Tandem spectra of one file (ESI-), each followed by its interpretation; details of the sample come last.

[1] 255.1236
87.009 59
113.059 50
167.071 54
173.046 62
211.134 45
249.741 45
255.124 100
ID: Composition C13H19O5-; not identified further. RT = 16.0 min CE 30.
Peak assignments: 87.009: C3H3O3- | 167.071: C9H11O3- (C4H8O2 lost) | 173.046: C7H9O5- (C6H10 lost) | 211.134: C12H19O3- (CO2 lost) | 255.124: C13H19O5- precursor

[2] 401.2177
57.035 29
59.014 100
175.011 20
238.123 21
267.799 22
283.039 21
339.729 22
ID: Composition C20H33O8-; not identified further. RT = 16.0 min CE 30.
Peak assignments: 57.035: C3H5O- | 59.014: C2H3O2-

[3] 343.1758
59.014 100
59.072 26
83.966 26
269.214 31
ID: Composition C17H27O7-; not identified further. RT = 16.0 min CE 30.
Peak assignments: 59.014: C2H3O2-

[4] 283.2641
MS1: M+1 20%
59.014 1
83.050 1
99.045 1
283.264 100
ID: Composition C18H35O2-; not identified further. Possibly formed in the source. RT = 16.0 min CE 30.
Peak assignments: 59.014: C2H3O2- | 83.050: C5H7O- | 99.045: C5H7O2- | 283.264: C18H35O2- precursor

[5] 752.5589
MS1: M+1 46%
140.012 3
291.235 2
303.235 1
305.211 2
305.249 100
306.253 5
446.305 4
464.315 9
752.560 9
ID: C43H79NO7P-; most likely C43H80NO7P as [M-H]-. No structure assigned. Class: Glycerophospholipids. RT = 16.0 min CE 30.
Peak assignments: 305.249: C20H33O2- | 464.315: C23H47NO6P- | 752.560: C43H79NO7P- precursor

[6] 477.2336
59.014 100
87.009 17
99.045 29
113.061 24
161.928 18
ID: Composition C22H37O11-; not identified further. RT = 16.0 min CE 30.
Peak assignments: 59.014: C2H3O2- | 87.009: C3H3O3- | 99.045: C5H7O2- | 113.061: C6H9O2-

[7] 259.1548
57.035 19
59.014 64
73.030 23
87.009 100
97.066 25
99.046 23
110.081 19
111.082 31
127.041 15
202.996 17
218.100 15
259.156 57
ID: Composition C13H23O5-; not identified further. RT = 16.0 min CE 30.
Peak assignments: 57.035: C3H5O- | 59.014: C2H3O2- | 73.030: C3H5O2- | 87.009: C3H3O3- | 97.066: C6H9O- | 99.046: C5H7O2- | 111.082: C7H11O- | 127.041: C6H7O3- | 259.156: C13H23O5- precursor

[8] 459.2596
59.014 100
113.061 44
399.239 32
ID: Composition C23H39O9-; not identified further. RT = 16.0 min CE 30.
Peak assignments: 59.014: C2H3O2- | 113.061: C6H9O2- | 399.239: C21H35O7- (C2H4O2 lost)

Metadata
Acquired on: Thermo Orbitrap ID-X Tribrid
This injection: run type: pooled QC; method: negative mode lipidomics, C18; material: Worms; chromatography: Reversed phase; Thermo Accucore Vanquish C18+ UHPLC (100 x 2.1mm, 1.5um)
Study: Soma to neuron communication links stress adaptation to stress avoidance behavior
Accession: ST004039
